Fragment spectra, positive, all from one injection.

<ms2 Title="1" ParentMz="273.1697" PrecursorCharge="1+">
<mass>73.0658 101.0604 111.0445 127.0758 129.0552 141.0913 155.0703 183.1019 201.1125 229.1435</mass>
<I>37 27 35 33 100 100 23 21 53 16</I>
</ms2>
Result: C14H25O5+ fits the precursor and fragments; [M+H]+ of C14H24O5. Structure not assigned. Eluted at 5.0 min.
Peak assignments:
- 73.0658 C4H9O+
- 101.0604 C5H9O2+ loss of C9H16O3
- 111.0445 C6H7O2+ loss of C8H18O3
- 127.0758 C7H11O2+ loss of C7H14O3
- 129.0552 C6H9O3+ loss of C8H16O2
- 141.0913 C8H13O2+ loss of C6H12O3
- 155.0703 C8H11O3+ loss of C6H14O2
- 183.1019 C10H15O3+ loss of C4H10O2
- 201.1125 C10H17O4+ loss of C4H8O
- 229.1435 C12H21O4+ loss of C2H4O

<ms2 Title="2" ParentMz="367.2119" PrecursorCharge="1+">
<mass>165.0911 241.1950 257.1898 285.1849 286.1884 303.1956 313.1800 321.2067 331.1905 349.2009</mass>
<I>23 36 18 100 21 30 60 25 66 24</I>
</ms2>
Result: Likely formula C20H30O6 ([M+H]+, ion C20H31O6+). (p = 0.91). Eluted at 5.0 min.
Peak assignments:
- 165.0911 C10H13O2+
- 241.1950 C18H25+ loss of C2H6O6
- 257.1898 C18H25O+ loss of C2H6O5
- 285.1849 C19H25O2+ loss of CH6O4
- 303.1956 C19H27O3+ loss of CH2O2 + H2O
- 313.1800 C20H25O3+ loss of 3 H2O
- 321.2067 C19H29O4+ loss of CH2O2
- 331.1905 C20H27O4+ loss of 2 H2O
- 349.2009 C20H29O5+ loss of H2O

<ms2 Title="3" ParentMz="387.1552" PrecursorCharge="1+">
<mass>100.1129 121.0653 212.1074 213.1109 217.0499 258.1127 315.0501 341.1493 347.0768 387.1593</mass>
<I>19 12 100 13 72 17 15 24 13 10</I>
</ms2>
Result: Tentative composition C20H23N2O6+. (p = 0.77). Eluted at 5.1 min.
Peak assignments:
- 100.1129 C6H14N+
- 121.0653 C8H9O+
- 212.1074 C14H14NO+ loss of C6H9NO5
- 217.0499 C12H9O4+ loss of C8H14N2O2
- 258.1127 C15H16NO3+ loss of C5H7NO3
- 341.1493 C19H21N2O4+ loss of CH2O2
- 387.1593 precursor

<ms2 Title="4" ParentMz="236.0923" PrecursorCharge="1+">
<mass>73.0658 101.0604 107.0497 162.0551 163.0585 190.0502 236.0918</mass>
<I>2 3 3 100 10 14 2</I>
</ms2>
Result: Likely formula C12H13NO4 ([M+H]+, ion C12H14NO4+). (p = 0.93). Eluted at 5.1 min.
Structure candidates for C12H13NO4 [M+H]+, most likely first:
- CCOC(=O)CC1C(=O)Nc2ccc(O)cc21 (in silico) 11%
- none of these 89%
Peak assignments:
- 162.0551 C9H8NO2+ loss of C3H6O2
- 190.0502 C10H8NO3+ loss of C2H6O
- 236.0918 precursor

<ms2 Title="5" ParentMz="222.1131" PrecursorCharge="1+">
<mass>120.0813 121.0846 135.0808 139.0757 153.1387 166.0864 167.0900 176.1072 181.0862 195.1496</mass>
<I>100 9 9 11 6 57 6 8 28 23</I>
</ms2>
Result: Likely formula C12H15NO3 ([M+H]+, ion C12H16NO3+). (p = 0.87). Eluted at 5.1 min.
Peak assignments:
- 120.0813 C8H10N+ loss of C4H6O3
- 135.0808 C9H11O+ loss of C3H5NO2
- 139.0757 C8H11O2+ loss of C4H5NO
- 166.0864 C9H12NO2+ loss of C3H4O
- 176.1072 C11H14NO+ loss of CH2O2
- 181.0862 C10H13O3+ loss of C2H3N

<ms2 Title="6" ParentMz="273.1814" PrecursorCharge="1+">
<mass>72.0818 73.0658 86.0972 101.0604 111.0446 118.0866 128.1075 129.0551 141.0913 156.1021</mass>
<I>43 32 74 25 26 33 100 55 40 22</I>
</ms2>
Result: Likely formula C13H24N2O4 ([M+H]+, ion C13H25N2O4+). Class: Carboxylic acids and derivatives. (p = 0.99). Eluted at 5.2 min.
Peak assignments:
- 72.0818 C4H10N+
- 73.0658 C4H9O+
- 86.0972 C5H12N+ loss of C8H13NO4
- 101.0604 C5H9O2+ loss of C8H16N2O2
- 111.0446 C6H7O2+ loss of C7H18N2O2
- 118.0866 C5H12NO2+ loss of C8H13NO2
- 128.1075 C7H14NO+ loss of C6H11NO3
- 129.0551 C6H9O3+ loss of C7H16N2O
- 141.0913 C8H13O2+ loss of C5H12N2O2
- 156.1021 C8H14NO2+ loss of C5H11NO2

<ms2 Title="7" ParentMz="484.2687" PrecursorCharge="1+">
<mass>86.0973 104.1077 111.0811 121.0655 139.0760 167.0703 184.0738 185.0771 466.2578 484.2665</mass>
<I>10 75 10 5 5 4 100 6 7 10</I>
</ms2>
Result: Likely formula C21H42NO9P ([M+H]+, ion C21H43NO9P+). Class: Glycerophospholipids. (p = 0.93). Eluted at 5.3 min.
Peak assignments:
- 86.0973 C5H12N+
- 104.1077 C5H14NO+
- 111.0811 C7H11O+
- 121.0655 C8H9O+
- 139.0760 C8H11O2+
- 167.0703 C9H11O3+
- 184.0738 C5H15NO4P+
- 466.2578 C21H41NO8P+ loss of H2O
- 484.2665 precursor

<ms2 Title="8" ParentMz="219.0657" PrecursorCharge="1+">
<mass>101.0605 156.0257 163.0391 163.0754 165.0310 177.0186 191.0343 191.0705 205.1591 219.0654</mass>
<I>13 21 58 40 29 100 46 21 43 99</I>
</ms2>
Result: The ion is C12H11O4+. (p = 0.99). Eluted at 5.4 min.
Peak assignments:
- 163.0391 C9H7O3+ loss of C3H4O
- 163.0754 C10H11O2+ loss of C2O2
- 177.0186 C9H5O4+ loss of C3H6
- 191.0343 C10H7O4+ loss of C2H4
- 191.0705 C11H11O3+ loss of CO
- 219.0654 precursor

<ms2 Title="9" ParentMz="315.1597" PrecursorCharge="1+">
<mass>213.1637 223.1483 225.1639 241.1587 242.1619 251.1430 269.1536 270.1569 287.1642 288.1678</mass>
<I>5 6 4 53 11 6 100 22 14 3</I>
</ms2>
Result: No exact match. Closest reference: 8,9-epoxy-14-oxo-germacra-1,10E,4,5Z,7,11-trienolide, C=C1C(=O)OC2C=C(C)CCC=C(C=O)C3OC3C12 ([M+H]+ 261.1121), shifted by +54.0470 (+C4H6). 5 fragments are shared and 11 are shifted. Formula C19H22O4, [M+H]+. The link is tentative. Eluted at 5.5 min.
Peak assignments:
- 213.1637 C16H21+ loss of C3H2O4
- 223.1483 C17H19+ loss of C2H4O4
- 225.1639 C17H21+ loss of C2H2O4
- 241.1587 C17H21O+ loss of C2H2O3
- 251.1430 C18H19O+ loss of CH2O2 + H2O
- 269.1536 C18H21O2+ loss of CH2O2
- 287.1642 C18H23O3+ loss of CO

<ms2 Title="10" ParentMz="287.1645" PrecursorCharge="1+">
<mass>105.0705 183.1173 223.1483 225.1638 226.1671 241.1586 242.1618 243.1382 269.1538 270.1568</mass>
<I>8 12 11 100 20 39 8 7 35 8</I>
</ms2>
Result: The ion is C18H23O3+. (p = 0.99). Eluted at 5.5 min.
Peak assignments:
- 105.0705 C8H9+ loss of C10H14O3
- 183.1173 C14H15+ loss of C4H8O3
- 223.1483 C17H19+ loss of CH2O2 + H2O
- 225.1638 C17H21+ loss of CH2O3
- 241.1586 C17H21O+ loss of CH2O2
- 243.1382 C16H19O2+ loss of C2H4O
- 269.1538 C18H21O2+ loss of H2O

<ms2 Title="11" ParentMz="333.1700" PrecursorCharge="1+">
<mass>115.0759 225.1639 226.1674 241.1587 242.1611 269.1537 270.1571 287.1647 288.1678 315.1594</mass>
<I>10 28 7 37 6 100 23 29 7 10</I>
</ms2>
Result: The ion is C19H25O5+. Class: Prenol lipids. (p = 1.00). Eluted at 5.5 min.
Peak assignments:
- 115.0759 C6H11O2+
- 225.1639 C17H21+ loss of C2H4O5
- 241.1587 C17H21O+ loss of C2H4O4
- 269.1537 C18H21O2+ loss of CH2O2 + H2O
- 287.1647 C18H23O3+ loss of CH2O2
- 315.1594 C19H23O4+ loss of H2O

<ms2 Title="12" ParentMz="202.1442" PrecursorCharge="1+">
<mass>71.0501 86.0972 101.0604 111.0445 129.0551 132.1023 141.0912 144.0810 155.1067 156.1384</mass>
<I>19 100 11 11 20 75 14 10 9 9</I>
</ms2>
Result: Likely formula C10H19NO3 ([M+H]+, ion C10H20NO3+). Class: Carboxylic acids and derivatives. (p = 0.95). Eluted at 5.6 min.
Peak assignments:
- 71.0501 C4H7O+ loss of C6H13NO2
- 86.0972 C5H12N+ loss of C5H8O3
- 101.0604 C5H9O2+ loss of C5H11NO
- 111.0445 C6H7O2+ loss of C4H13NO
- 129.0551 C6H9O3+ loss of C4H11N
- 132.1023 C6H14NO2+ loss of C4H6O
- 141.0912 C8H13O2+ loss of C2H7NO
- 155.1067 C9H15O2+ loss of CH5NO
- 156.1384 C9H18NO+ loss of CH2O2

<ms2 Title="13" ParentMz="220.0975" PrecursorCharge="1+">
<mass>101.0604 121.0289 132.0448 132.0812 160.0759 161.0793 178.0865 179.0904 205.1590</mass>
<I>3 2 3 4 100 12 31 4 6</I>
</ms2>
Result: The ion is C12H14NO3+. (p = 1.00). Eluted at 5.6 min.
Peak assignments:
- 132.0812 C9H10N+ loss of C3H4O3
- 160.0759 C10H10NO+ loss of C2H4O2
- 178.0865 C10H12NO2+ loss of C2H2O

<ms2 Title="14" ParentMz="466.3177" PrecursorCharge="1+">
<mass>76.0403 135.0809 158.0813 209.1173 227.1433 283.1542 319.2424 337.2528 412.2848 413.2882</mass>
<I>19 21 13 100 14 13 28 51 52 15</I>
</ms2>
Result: Ion C26H44NO6+; neutral C26H43NO6, RDBE 6; structure open. Eluted at 5.6 min.
Peak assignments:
- 76.0403 C2H6NO2+
- 135.0809 C9H11O+
- 158.0813 C7H12NO3+
- 209.1173 C12H17O3+
- 227.1433 C16H19O+
- 283.1542 C15H23O5+ loss of C11H21NO
- 319.2424 C24H31+ loss of C2H13NO6
- 337.2528 C24H33O+ loss of C2H11NO5
- 412.2848 C26H38NO3+ loss of 3 H2O

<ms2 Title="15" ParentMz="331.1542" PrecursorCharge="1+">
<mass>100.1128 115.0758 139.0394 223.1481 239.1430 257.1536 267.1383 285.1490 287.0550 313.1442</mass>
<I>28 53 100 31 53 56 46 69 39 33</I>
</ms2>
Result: The ion is C19H23O5+. (p = 0.99). Eluted at 5.7 min.
Peak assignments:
- 115.0758 C6H11O2+
- 139.0394 C7H7O3+ loss of C12H16O2
- 223.1481 C17H19+ loss of C2H4O5
- 239.1430 C17H19O+ loss of C2H4O4
- 257.1536 C17H21O2+ loss of C2H2O3
- 267.1383 C18H19O2+ loss of CH2O2 + H2O
- 285.1490 C18H21O3+ loss of CH2O2
- 313.1442 C19H21O4+ loss of H2O

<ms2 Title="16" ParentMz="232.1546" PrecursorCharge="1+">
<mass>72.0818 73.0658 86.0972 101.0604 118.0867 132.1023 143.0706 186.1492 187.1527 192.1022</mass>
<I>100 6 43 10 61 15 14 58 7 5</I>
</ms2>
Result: The ion is C11H22NO4+. Class: Carboxylic acids and derivatives. (p = 1.00). Eluted at 5.9 min.
Peak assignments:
- 72.0818 C4H10N+ loss of C7H12O4
- 73.0658 C4H9O+ loss of C7H13NO3
- 86.0972 C5H12N+ loss of C6H10O4
- 101.0604 C5H9O2+ loss of C6H13NO2
- 118.0867 C5H12NO2+ loss of C6H10O2
- 132.1023 C6H14NO2+ loss of C5H8O2
- 143.0706 C7H11O3+ loss of C4H11NO
- 186.1492 C10H20NO2+ loss of CH2O2

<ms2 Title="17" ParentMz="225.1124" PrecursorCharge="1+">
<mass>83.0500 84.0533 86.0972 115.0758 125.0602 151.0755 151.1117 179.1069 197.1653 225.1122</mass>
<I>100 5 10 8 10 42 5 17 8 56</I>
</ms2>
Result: Likely formula C12H16O4 ([M+H]+, ion C12H17O4+). (p = 0.91). Eluted at 5.9 min.
Peak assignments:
- 83.0500 C5H7O+ loss of C7H10O3
- 115.0758 C6H11O2+ loss of C6H6O2
- 125.0602 C7H9O2+ loss of C5H8O2
- 151.0755 C9H11O2+ loss of C3H6O2
- 151.1117 C10H15O+ loss of C2H2O3
- 179.1069 C11H15O2+ loss of CH2O2
- 225.1122 precursor

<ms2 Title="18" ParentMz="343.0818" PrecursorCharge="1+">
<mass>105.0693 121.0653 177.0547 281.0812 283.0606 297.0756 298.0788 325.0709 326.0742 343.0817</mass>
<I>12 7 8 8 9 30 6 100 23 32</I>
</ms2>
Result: Formula C18H14O7 ([M+H]+), rings plus double bonds: 12. No structure assigned. Eluted at 5.9 min.
Peak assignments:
- 105.0693 C8H9+
- 121.0653 C8H9O+
- 177.0547 C10H9O3+ loss of C8H6O4
- 281.0812 C17H13O4+ loss of CH2O3
- 283.0606 C16H11O5+ loss of C2H4O2
- 297.0756 C17H13O5+ loss of CH2O2
- 325.0709 C18H13O6+ loss of H2O
- 343.0817 precursor

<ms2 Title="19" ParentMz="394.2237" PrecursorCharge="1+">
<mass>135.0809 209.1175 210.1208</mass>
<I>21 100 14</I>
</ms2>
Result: Bisphenol A bis(2,3-dihydroxypropyl) ether, CC(C)(c1ccc(OCC(O)CO)cc1)c1ccc(OCC(O)CO)cc1; C21H28O6, [M+NH4]+. No standard was run. Class: Benzene and substituted derivatives. (p = 0.90). Eluted at 6.0 min.
Structure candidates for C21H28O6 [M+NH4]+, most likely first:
- Bisphenol A bis(2,3-dihydroxypropyl) ether, CC(C)(c1ccc(OCC(O)CO)cc1)c1ccc(OCC(O)CO)cc1 90%
- none of these 10%
Peak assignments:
- 135.0809 C9H11O+
- 209.1175 C12H17O3+ loss of C9H15NO3

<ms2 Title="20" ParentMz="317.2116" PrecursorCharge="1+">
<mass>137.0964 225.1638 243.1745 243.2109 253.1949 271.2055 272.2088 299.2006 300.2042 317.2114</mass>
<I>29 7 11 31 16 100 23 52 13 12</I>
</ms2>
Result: The ion is C20H29O3+. (p = 0.99). Eluted at 6.0 min.
Peak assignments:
- 137.0964 C9H13O+ loss of C11H16O2
- 225.1638 C17H21+ loss of C3H8O3
- 243.1745 C17H23O+ loss of C3H6O2
- 243.2109 C18H27+ loss of C2H2O3
- 253.1949 C19H25+ loss of CH2O2 + H2O
- 271.2055 C19H27O+ loss of CH2O2
- 299.2006 C20H27O2+ loss of H2O
- 317.2114 precursor

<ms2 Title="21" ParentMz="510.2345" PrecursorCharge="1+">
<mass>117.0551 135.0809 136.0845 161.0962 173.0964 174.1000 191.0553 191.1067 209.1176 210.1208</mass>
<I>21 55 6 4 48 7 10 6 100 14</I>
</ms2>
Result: Likely formula C25H32O10 ([M+NH4]+, ion C25H36NO10+). Class: Benzene and substituted derivatives. (p = 0.92). Eluted at 6.0 min.
Peak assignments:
- 117.0551 C5H9O3+
- 135.0809 C9H11O+
- 161.0962 C11H13O+
- 173.0964 C12H13O+
- 191.0553 C7H11O6+
- 191.1067 C12H15O2+
- 209.1176 C12H17O3+

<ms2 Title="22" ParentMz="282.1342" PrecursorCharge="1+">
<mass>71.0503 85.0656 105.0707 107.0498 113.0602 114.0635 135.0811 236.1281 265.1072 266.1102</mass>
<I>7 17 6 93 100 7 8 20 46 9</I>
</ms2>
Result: Tentative composition C14H20NO5+. (p = 0.65). Eluted at 6.0 min.
Peak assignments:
- 71.0503 C4H7O+
- 85.0656 C5H9O+ loss of C9H11NO4
- 105.0707 C8H9+ loss of C6H11NO5
- 107.0498 C7H7O+ loss of C7H13NO4
- 113.0602 C6H9O2+ loss of C8H11NO3
- 135.0811 C9H11O+ loss of C5H9NO4
- 236.1281 C13H18NO3+ loss of CH2O2
- 265.1072 C14H17O5+ loss of NH3

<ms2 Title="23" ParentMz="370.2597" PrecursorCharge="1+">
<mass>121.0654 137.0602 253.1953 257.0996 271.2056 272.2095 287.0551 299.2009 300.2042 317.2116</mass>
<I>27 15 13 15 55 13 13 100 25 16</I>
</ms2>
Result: Likely formula C20H32O5 ([M+NH4]+, ion C20H36NO5+). (p = 0.95). Eluted at 6.1 min.
Peak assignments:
- 121.0654 C8H9O+
- 137.0602 C8H9O2+
- 253.1953 C19H25+ loss of CH11NO5
- 271.2056 C19H27O+ loss of CH9NO4
- 299.2009 C20H27O2+ loss of H9NO3
- 317.2116 C20H29O3+ loss of 2 H2O + NH3

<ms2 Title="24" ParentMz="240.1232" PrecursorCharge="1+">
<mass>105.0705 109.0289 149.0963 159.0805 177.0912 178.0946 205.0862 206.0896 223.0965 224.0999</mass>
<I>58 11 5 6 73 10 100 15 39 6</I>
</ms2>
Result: The ion is C12H18NO4+. (p = 0.99). Eluted at 6.1 min.
Peak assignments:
- 105.0705 C8H9+ loss of C4H9NO4
- 109.0289 C6H5O2+ loss of C6H13NO2
- 149.0963 C10H13O+ loss of C2H5NO3
- 159.0805 C11H11O+ loss of CH7NO3
- 177.0912 C11H13O2+ loss of CH5NO2
- 205.0862 C12H13O3+ loss of H2O + NH3
- 223.0965 C12H15O4+ loss of NH3

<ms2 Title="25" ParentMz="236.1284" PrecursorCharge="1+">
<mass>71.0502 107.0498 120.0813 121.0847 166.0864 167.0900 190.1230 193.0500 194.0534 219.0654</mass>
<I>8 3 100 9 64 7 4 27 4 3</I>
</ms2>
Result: Neutral formula C13H17NO3 ([M+H]+); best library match Phe-C4:0, SMILES CCCC(=O)NC(Cc1ccccc1)C(=O)O. Eluted at 6.1 min.
Peak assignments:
- 71.0502 C4H7O+ loss of C9H11NO2
- 120.0813 C8H10N+ phenylalanine immonium
- 166.0864 C9H12NO2+ loss of C4H6O
- 190.1230 C12H16NO+ loss of CH2O2

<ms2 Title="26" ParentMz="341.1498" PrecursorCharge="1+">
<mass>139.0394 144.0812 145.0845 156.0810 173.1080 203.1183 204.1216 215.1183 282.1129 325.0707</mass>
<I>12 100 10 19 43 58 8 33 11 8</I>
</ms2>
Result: Likely formula C19H20N2O4 ([M+H]+, ion C19H21N2O4+). Class: Indoles and derivatives. (p = 0.98). Eluted at 6.1 min.
Peak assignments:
- 139.0394 C7H7O3+
- 144.0812 C10H10N+ loss of C9H11NO4
- 156.0810 C11H10N+ loss of C8H11NO4
- 173.1080 C11H13N2+ loss of C8H8O4
- 203.1183 C12H15N2O+ loss of C7H6O3
- 215.1183 C13H15N2O+ loss of C6H6O3
- 282.1129 C17H16NO3+ loss of C2H5NO

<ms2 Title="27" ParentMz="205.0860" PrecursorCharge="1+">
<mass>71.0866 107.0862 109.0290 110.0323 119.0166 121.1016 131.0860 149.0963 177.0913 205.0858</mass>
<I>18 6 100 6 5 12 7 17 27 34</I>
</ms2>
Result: Tentative composition C12H13O3+. (p = 0.80). Eluted at 6.1 min.
Peak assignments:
- 107.0862 C8H11+ loss of C4H2O3
- 109.0290 C6H5O2+ loss of C6H8O
- 121.1016 C9H13+ loss of C3O3
- 131.0860 C10H11+ loss of C2H2O3
- 149.0963 C10H13O+ loss of C2O2
- 177.0913 C11H13O2+ loss of CO
- 205.0858 precursor

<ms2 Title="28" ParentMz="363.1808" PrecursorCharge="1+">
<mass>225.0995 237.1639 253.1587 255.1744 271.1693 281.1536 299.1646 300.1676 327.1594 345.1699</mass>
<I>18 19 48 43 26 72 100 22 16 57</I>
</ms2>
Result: Likely formula C20H26O6 ([M+H]+, ion C20H27O6+). Class: Prenol lipids. (p = 0.86). Eluted at 6.2 min.
Peak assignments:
- 237.1639 C18H21+ loss of C2H6O6
- 253.1587 C18H21O+ loss of C2H6O5
- 255.1744 C18H23O+ loss of C2H4O5
- 271.1693 C18H23O2+ loss of C2H4O4
- 281.1536 C19H21O2+ loss of CH6O4
- 299.1646 C19H23O3+ loss of CH2O2 + H2O
- 327.1594 C20H23O4+ loss of 2 H2O
- 345.1699 C20H25O5+ loss of H2O

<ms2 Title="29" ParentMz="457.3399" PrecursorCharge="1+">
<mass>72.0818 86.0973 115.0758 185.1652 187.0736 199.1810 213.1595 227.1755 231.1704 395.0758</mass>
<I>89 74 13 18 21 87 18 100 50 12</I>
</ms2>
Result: Likely formula C23H44N4O5 ([M+H]+, ion C23H45N4O5+). (p = 0.93). Eluted at 6.3 min.
Peak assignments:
- 72.0818 C4H10N+
- 86.0973 C5H12N+
- 115.0758 C6H11O2+
- 185.1652 C10H21N2O+
- 187.0736 C10H9N3O+•
- 199.1810 C11H23N2O+
- 213.1595 C11H21N2O2+
- 227.1755 C12H23N2O2+
- 231.1704 C11H23N2O3+

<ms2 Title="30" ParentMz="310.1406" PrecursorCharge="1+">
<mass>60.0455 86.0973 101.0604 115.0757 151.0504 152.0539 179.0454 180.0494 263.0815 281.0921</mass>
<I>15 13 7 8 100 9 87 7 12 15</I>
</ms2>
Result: Likely formula C14H19N3O5 ([M+H]+, ion C14H20N3O5+). Class: Carboxylic acids and derivatives. (p = 0.98). Eluted at 6.3 min.
Peak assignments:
- 60.0455 C2H6NO+
- 86.0973 C5H12N+
- 101.0604 C5H9O2+
- 115.0757 C6H11O2+ loss of C8H9N3O3
- 151.0504 C7H7N2O2+ loss of C7H13NO3
- 179.0454 C8H7N2O3+ loss of C6H13NO2

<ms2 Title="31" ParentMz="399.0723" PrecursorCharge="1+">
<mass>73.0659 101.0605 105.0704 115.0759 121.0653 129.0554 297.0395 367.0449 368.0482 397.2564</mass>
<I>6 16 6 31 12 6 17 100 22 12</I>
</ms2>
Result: Ion C17H15F3N2O4P+; neutral C17H14F3N2O4P, RDBE 11; structure open. Eluted at 6.4 min.
Peak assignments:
- 73.0659 C4H9O+
- 121.0653 C8H9O+
- 367.0449 C16H11F3N2O3P+ loss of CH4O

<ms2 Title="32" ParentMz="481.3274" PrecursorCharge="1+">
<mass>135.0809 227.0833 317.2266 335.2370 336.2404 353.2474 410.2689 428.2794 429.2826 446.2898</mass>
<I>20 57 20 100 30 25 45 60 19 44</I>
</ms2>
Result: Likely formula C26H41NO6 ([M+NH4]+, ion C26H45N2O6+). Class: Steroids and steroid derivatives. (p = 0.99). Eluted at 6.4 min.
Structure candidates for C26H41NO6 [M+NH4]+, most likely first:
- 7-oxo-glycodeoxycholate, CC(CCC(=O)NCC(=O)O)C1CCC2C3C(=O)CC4CC(O)CCC4(C)C3CC(O)C12C 60%
- none of these 40%
Peak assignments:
- 135.0809 C9H11O+
- 317.2266 C24H29+ loss of C2H16N2O6
- 335.2370 C24H31O+ loss of C2H14N2O5
- 353.2474 C24H33O2+ loss of C2H12N2O4
- 410.2689 C26H36NO3+ loss of H9NO3
- 428.2794 C26H38NO4+ loss of 2 H2O + NH3
- 446.2898 C26H40NO5+ loss of H2O + NH3

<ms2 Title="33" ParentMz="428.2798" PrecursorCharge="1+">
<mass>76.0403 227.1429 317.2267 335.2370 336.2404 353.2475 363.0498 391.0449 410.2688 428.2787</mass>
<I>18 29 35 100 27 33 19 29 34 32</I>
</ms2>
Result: Tentative composition C26H38NO4+. (p = 0.76). Eluted at 6.4 min.
Peak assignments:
- 76.0403 C2H6NO2+
- 227.1429 C16H19O+
- 317.2267 C24H29+ loss of C2H9NO4
- 335.2370 C24H31O+ loss of C2H7NO3
- 353.2475 C24H33O2+ loss of C2H5NO2
- 410.2688 C26H36NO3+ loss of H2O
- 428.2787 precursor

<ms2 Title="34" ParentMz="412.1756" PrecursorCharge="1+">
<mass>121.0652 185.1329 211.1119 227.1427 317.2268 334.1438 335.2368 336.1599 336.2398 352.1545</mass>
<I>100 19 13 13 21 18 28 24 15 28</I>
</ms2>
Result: The ion is C23H26NO6+. (p = 0.97). Eluted at 6.4 min.
Peak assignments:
- 121.0652 C8H9O+
- 185.1329 C14H17+
- 211.1119 C15H15O+
- 227.1427 C16H19O+ loss of C7H7NO5
- 334.1438 C21H20NO3+ loss of C2H6O3
- 336.1599 C21H22NO3+ loss of C2H4O3
- 352.1545 C21H22NO4+ loss of C2H4O2

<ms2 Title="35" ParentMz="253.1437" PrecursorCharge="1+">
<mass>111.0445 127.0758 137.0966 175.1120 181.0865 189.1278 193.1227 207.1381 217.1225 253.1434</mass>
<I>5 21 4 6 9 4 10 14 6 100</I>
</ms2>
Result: Tentative composition C14H21O4+. (p = 0.82). Eluted at 6.5 min.
Peak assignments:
- 111.0445 C6H7O2+ loss of C8H14O2
- 127.0758 C7H11O2+ loss of C7H10O2
- 137.0966 C9H13O+ loss of C5H8O3
- 175.1120 C12H15O+ loss of C2H6O3
- 181.0865 C10H13O3+ loss of C4H8O
- 189.1278 C13H17O+ loss of CH2O2 + H2O
- 193.1227 C12H17O2+ loss of C2H4O2
- 207.1381 C13H19O2+ loss of CH2O2
- 217.1225 C14H17O2+ loss of 2 H2O
- 253.1434 precursor

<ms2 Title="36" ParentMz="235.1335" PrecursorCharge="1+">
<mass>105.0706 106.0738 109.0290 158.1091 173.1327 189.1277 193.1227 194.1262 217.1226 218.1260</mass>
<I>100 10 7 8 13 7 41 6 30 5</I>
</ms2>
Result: The ion is C14H19O3+. (p = 1.00). Eluted at 6.5 min.
Peak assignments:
- 105.0706 C8H9+ loss of C6H10O3
- 109.0290 C6H5O2+ loss of C8H14O
- 173.1327 C13H17+ loss of CH2O3
- 189.1277 C13H17O+ loss of CH2O2
- 193.1227 C12H17O2+ loss of C2H2O
- 217.1226 C14H17O2+ loss of H2O

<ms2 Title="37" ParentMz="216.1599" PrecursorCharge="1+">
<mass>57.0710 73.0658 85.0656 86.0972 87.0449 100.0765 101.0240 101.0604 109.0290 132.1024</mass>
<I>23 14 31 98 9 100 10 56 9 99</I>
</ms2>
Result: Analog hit: C10:0 N-Acyl 5-aminovaleric acid | CCCCCCCCCC(=O)NCCCCC(=O)O | [M+H]+ | delta -56.0626 | -C4H8. 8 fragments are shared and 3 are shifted. Formula C11H21NO3, [M+H]+. The link is tentative. Eluted at 6.6 min.
Peak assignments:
- 57.0710 C4H9+ loss of C7H13NO3
- 85.0656 C5H9O+ loss of C6H13NO2
- 86.0972 C5H12N+ loss of C6H10O3
- 100.0765 C5H10NO+ loss of C6H12O2
- 101.0604 C5H9O2+ loss of C6H13NO
- 132.1024 C6H14NO2+ loss of C5H8O

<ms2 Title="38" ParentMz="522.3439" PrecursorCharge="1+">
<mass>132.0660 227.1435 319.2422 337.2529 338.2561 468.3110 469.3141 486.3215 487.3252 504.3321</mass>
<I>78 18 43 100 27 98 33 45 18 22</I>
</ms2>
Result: Level 3: related to the [M+H]+ ion of Pro-CA, CC(CCC(=O)N1CCCC1C(=O)O)C1CCC2C3C(O)CC4CC(O)CCC4(C)C3CC(O)C12C, with +O (+15.9949 Da). 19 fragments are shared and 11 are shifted. Formula C29H47NO7, [M+H]+. Reads as an extra oxygen (hydroxylated or oxidized form). The scaffold is a hypothesis. Eluted at 6.7 min.
Peak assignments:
- 132.0660 C5H10NO3+
- 227.1435 C16H19O+
- 468.3110 C29H42NO4+ loss of 3 H2O
- 486.3215 C29H44NO5+ loss of 2 H2O

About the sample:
Source: Fusarium fujikuroi
Instrument: Q Exactive
Study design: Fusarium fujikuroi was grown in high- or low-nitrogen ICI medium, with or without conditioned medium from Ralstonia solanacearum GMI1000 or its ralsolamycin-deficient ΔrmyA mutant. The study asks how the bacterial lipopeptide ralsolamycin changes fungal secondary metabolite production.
Material: culture extract
Medium: low-nitrogen ICI medium (6 mM NH4NO3)
Treatment: conditioned medium of R. solanacearum GMI1000 (ralsolamycin producer)
Project: Fusarium
Accession: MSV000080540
